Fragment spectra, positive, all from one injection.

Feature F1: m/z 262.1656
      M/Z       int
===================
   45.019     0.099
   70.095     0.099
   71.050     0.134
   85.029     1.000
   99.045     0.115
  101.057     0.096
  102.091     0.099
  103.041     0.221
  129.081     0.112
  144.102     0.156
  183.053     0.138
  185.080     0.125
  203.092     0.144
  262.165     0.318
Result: [M+H]+ of CAR 5:0;O, C12H23NO5 (rule-based lipid annotation). Eluted at 29 s.

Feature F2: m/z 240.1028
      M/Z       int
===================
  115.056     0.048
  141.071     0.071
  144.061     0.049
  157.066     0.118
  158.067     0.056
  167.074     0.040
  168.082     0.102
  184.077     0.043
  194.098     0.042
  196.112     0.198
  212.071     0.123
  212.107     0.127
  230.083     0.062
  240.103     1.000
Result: Likely formula C15H13NO2 ([M+H]+, ion C15H14NO2+). Estimated probability 0.79. Eluted at 36 s.

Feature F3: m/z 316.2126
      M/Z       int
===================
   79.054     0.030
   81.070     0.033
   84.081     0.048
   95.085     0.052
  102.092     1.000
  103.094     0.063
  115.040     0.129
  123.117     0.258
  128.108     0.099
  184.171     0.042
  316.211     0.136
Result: Likely formula C16H29NO5 ([M+H]+, ion C16H30NO5+). Likely class: Fatty Acyls. Estimated probability 0.90. Eluted at 149 s.
Chance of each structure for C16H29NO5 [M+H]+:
- 0.11 COC(=O)CCC(=O)OCCN1C(C)(C)CC(O)CC1(C)C
- 0.03 CC1(C)CC(OC(=O)CCCC(=O)O)CC(C)(C)N1CCO (in silico)
- 0.03 COC(=O)CCC(=O)OC1CC(C)(C)N(CCO)C(C)(C)C1 (in silico)
- 0.83 other

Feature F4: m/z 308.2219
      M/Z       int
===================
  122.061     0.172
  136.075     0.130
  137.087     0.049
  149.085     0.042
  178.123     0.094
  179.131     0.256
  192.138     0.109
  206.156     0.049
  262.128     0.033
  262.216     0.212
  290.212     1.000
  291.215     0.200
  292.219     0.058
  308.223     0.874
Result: Likely formula C18H29NO3 ([M+H]+, ion C18H30NO3+). Estimated probability 0.97. Eluted at 261 s.

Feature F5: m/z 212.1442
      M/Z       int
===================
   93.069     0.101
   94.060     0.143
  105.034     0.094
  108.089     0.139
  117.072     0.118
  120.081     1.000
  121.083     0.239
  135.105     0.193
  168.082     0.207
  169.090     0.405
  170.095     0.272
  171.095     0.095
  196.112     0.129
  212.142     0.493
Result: Likely formula C15H17N ([M+H]+, ion C15H18N+). Estimated probability 0.91. Eluted at 431 s.

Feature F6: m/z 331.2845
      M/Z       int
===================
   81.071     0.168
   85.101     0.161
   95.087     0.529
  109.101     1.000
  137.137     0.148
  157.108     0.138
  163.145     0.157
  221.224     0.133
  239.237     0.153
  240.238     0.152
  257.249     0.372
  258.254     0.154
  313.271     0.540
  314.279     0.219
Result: The ion is C19H39O4+. Estimated probability 0.99. Eluted at 479 s.

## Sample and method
Source: Homo sapiens
Instrument: maXis
Study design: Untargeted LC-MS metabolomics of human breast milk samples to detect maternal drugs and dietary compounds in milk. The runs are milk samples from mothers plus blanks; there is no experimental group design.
Material: breast milk
Method: RPLC positive mode, maXis impact HD
Title: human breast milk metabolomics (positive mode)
